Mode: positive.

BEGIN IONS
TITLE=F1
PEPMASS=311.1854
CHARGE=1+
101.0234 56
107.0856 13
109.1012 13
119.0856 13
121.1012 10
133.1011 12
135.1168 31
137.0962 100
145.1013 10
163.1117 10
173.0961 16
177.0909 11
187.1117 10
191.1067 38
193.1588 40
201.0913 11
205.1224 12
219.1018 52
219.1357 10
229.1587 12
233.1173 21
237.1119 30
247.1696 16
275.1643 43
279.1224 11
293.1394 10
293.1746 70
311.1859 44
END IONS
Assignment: Ion formula C17H27O5+; adduct and structure open. Retention 7.2 min.
Annotated peaks: 101.0234 C4H5O3+ | 107.0856 C8H11+ | 109.1012 C8H13+ | 119.0856 C9H11+ (loss of C8H16O5) | 121.1012 C9H13+ (loss of C8H14O5) | 133.1011 C10H13+ (loss of C7H14O5) | 135.1168 C10H15+ (loss of C7H12O5) | 137.0962 C9H13O+ (loss of C8H14O4) | 145.1013 C11H13+ (loss of C6H14O5) | 163.1117 C11H15O+ (loss of C6H12O4) | 177.0909 C11H13O2+ (loss of C6H14O3) | 191.1067 C12H15O2+ (loss of C5H12O3) | 193.1588 C13H21O+ (loss of C4H6O4) | 205.1224 C13H17O2+ (loss of C4H10O3) | 229.1587 C16H21O+ (loss of CH6O4) | 233.1173 C14H17O3+ (loss of C3H10O2) | 237.1119 C13H17O4+ (loss of C4H10O) | 247.1696 C16H23O2+ (loss of CH2O2 + H2O) | 275.1643 C17H23O3+ (loss of 2 H2O) | 293.1746 C17H25O4+ (loss of H2O) | 311.1859 C17H27O5+ precursor

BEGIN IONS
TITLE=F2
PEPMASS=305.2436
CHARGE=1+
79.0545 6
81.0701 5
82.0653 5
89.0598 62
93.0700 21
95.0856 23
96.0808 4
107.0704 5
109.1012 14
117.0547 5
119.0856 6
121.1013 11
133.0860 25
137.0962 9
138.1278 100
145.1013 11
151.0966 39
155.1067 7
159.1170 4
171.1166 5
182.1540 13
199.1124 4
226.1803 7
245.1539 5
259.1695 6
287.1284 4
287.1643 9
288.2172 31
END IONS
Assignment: Best ion formula, uncertain: C15H33N2O4+. Retention 7.2 min.
Annotated peaks: 79.0545 C6H7+ | 81.0701 C6H9+ | 82.0653 C5H8N+ | 93.0700 C7H9+ | 95.0856 C7H11+ | 107.0704 C4H11O3+ (loss of C11H22N2O) | 109.1012 C8H13+ (loss of C7H20N2O4) | 117.0547 C5H9O3+ (loss of C10H24N2O) | 119.0856 C9H11+ (loss of C6H22N2O4) | 121.1013 C9H13+ (loss of C6H20N2O4) | 137.0962 C9H13O+ (loss of C6H20N2O3) | 138.1278 C9H16N+ (loss of C6H17NO4) | 145.1013 C11H13+ (loss of C4H20N2O4) | 151.0966 C6H15O4+ (loss of C9H18N2) | 155.1067 C9H15O2+ (loss of C6H18N2O2) | 159.1170 C12H15+ (loss of C3H18N2O4) | 226.1803 C13H24NO2+ (loss of C2H9NO2) | 288.2172 C15H30NO4+ (loss of NH3)

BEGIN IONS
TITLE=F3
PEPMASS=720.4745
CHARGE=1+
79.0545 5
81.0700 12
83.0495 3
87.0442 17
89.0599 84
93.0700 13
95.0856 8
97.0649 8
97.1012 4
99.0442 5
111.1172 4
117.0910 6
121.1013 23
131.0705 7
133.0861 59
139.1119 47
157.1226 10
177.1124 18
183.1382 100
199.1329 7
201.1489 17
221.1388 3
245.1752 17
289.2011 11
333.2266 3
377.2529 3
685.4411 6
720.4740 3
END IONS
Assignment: Ion C33H70NO15+, likely [M+NH4]+ of C33H66O15; structure open. Retention 7.3 min.
Annotated peaks: 79.0545 C6H7+ | 81.0700 C6H9+ | 87.0442 C4H7O2+ | 89.0599 C4H9O2+ | 93.0700 C7H9+ | 95.0856 C7H11+ | 97.0649 C6H9O+ | 99.0442 C5H7O2+ | 111.1172 C8H15+ | 117.0910 C6H13O2+ | 121.1013 C9H13+ | 131.0705 C6H11O3+ | 133.0861 C6H13O3+ | 139.1119 C9H15O+ | 157.1226 C9H17O2+ | 177.1124 C8H17O4+ | 183.1382 C11H19O2+ | 199.1329 C11H19O3+ | 201.1489 C11H21O3+ | 245.1752 C13H25O4+ | 289.2011 C15H29O5+ | 720.4740 C33H70NO15+ precursor

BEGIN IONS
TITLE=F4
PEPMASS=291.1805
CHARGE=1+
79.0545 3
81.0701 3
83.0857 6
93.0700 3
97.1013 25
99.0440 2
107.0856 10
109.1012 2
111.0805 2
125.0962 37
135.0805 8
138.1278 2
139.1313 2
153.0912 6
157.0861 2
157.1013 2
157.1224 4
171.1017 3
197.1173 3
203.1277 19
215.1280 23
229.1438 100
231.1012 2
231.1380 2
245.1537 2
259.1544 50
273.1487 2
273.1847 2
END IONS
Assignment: Ion C14H27O6+, likely [M+H]+ of C14H26O6; structure open. Retention 7.4 min.
Annotated peaks: 83.0857 C6H11+ | 97.1013 C7H13+ (loss of C7H14O6) | 107.0856 C8H11+ (loss of C6H16O6) | 125.0962 C8H13O+ (loss of C6H14O5) | 135.0805 C9H11O+ (loss of C5H16O5) | 153.0912 C9H13O2+ (loss of C5H14O4) | 203.1277 C10H19O4+ (loss of C4H8O2) | 215.1280 C11H19O4+ (loss of C3H8O2) | 229.1438 C12H21O4+ (loss of C2H6O2) | 259.1544 C13H23O5+ (loss of CH4O)

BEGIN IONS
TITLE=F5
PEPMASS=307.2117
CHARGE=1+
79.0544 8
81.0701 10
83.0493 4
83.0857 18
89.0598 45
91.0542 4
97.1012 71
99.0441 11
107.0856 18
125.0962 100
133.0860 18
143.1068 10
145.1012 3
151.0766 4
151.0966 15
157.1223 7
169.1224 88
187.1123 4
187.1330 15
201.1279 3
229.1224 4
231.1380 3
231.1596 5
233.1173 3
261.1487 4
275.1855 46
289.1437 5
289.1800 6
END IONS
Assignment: Ion C15H31O6+, likely [M+H]+ of C15H30O6; structure open. Class: Fatty Acyls. Retention 7.2 min.
Candidates for C15H30O6 [M+H]+, with the chance of each: COCCCCCCCC(=O)OCCOCCOCCO (in silico) 7% | COC(=O)CCCCCCCOCCOCCOCCO (in silico) 3% | something else 90%
Annotated peaks: 79.0544 C6H7+ | 81.0701 C6H9+ | 83.0857 C6H11+ | 89.0598 C4H9O2+ | 91.0542 C7H7+ | 97.1012 C7H13+ | 99.0441 C5H7O2+ | 107.0856 C8H11+ | 125.0962 C8H13O+ (loss of C7H18O5) | 133.0860 C6H13O3+ (loss of C9H18O3) | 143.1068 C8H15O2+ (loss of C7H16O4) | 151.0966 C6H15O4+ (loss of C9H16O2) | 157.1223 C9H17O2+ (loss of C6H14O4) | 187.1330 C10H19O3+ (loss of C5H12O3) | 231.1596 C12H23O4+ (loss of C3H8O2) | 275.1855 C14H27O5+ (loss of CH4O)

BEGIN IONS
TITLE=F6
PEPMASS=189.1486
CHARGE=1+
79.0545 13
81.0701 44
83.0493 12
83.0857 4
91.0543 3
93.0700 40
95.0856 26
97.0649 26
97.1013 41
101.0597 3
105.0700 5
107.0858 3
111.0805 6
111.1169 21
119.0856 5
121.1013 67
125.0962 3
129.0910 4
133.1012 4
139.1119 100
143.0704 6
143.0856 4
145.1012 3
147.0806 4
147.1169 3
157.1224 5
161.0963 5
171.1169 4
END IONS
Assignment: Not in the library, but it fragments like Sebacic acid (O=C(O)CCCCCCCCC(=O)O) offset by -13.9793 = +H2 -O. So [M+H]+ of C10H20O3. The link is tentative. Retention 7.3 min.
Annotated peaks: 79.0545 C6H7+ (loss of C4H14O3) | 81.0701 C6H9+ (loss of C4H12O3) | 83.0493 C5H7O+ (loss of C5H14O2) | 83.0857 C6H11+ (loss of C4H10O3) | 91.0543 C7H7+ (loss of C3H14O3) | 93.0700 C7H9+ (loss of C3H12O3) | 95.0856 C7H11+ (loss of C3H10O3) | 97.0649 C6H9O+ (loss of C4H12O2) | 97.1013 C7H13+ (loss of C3H8O3) | 105.0700 C8H9+ (loss of C2H12O3) | 107.0858 C8H11+ (loss of C2H10O3) | 111.0805 C7H11O+ (loss of C3H10O2) | 111.1169 C8H15+ (loss of C2H6O3) | 119.0856 C9H11+ (loss of CH10O3) | 121.1013 C9H13+ (loss of CH8O3) | 139.1119 C9H15O+ (loss of CH6O2) | 157.1224 C9H17O2+ (loss of CH4O)

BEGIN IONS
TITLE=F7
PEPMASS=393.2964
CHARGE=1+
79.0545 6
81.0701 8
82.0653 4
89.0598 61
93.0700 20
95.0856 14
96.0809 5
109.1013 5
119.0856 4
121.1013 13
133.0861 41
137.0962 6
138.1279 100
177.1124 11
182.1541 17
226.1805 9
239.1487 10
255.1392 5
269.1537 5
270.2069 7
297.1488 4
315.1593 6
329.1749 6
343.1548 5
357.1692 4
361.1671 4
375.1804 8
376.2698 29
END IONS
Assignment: Best ion formula, uncertain: C19H41N2O6+. Retention 7.4 min.
Annotated peaks: 79.0545 C6H7+ | 81.0701 C6H9+ | 82.0653 C5H8N+ | 89.0598 C4H9O2+ | 93.0700 C7H9+ | 95.0856 C7H11+ | 96.0809 C6H10N+ | 109.1013 C8H13+ | 119.0856 C9H11+ | 121.1013 C9H13+ | 133.0861 C6H13O3+ | 137.0962 C9H13O+ | 138.1279 C9H16N+ | 177.1124 C8H17O4+ | 182.1541 C11H20NO+ | 239.1487 C10H23O6+ (loss of C9H18N2) | 376.2698 C19H38NO6+ (loss of NH3)

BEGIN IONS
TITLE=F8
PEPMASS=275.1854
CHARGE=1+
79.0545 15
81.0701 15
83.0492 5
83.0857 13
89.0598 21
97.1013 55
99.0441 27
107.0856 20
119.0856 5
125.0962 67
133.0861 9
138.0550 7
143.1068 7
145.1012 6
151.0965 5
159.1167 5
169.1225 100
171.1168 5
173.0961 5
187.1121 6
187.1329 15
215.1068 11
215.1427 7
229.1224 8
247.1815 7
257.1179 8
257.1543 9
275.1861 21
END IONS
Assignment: Ion formula C14H27O5+; adduct and structure open. Retention 7.2 min.
Annotated peaks: 79.0545 C6H7+ (loss of C8H20O5) | 81.0701 C6H9+ (loss of C8H18O5) | 83.0492 C5H7O+ (loss of C9H20O4) | 83.0857 C6H11+ (loss of C8H16O5) | 89.0598 C4H9O2+ (loss of C10H18O3) | 97.1013 C7H13+ (loss of C7H14O5) | 99.0441 C5H7O2+ (loss of C9H20O3) | 107.0856 C8H11+ (loss of C6H16O5) | 119.0856 C9H11+ (loss of C5H16O5) | 125.0962 C8H13O+ (loss of C6H14O4) | 133.0861 C6H13O3+ (loss of C8H14O2) | 143.1068 C8H15O2+ (loss of C6H12O3) | 145.1012 C11H13+ (loss of C3H14O5) | 151.0965 C6H15O4+ (loss of C8H12O) | 159.1167 C12H15+ (loss of C2H12O5) | 169.1225 C10H17O2+ (loss of C4H10O3) | 171.1168 C13H15+ (loss of CH12O5) | 173.0961 C12H13O+ (loss of C2H14O4) | 187.1121 C13H15O+ (loss of CH12O4) | 187.1329 C10H19O3+ (loss of C4H8O2) | 275.1861 C14H27O5+ precursor

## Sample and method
Source given for the study: environmental samples
Instrument: Q Exactive
Run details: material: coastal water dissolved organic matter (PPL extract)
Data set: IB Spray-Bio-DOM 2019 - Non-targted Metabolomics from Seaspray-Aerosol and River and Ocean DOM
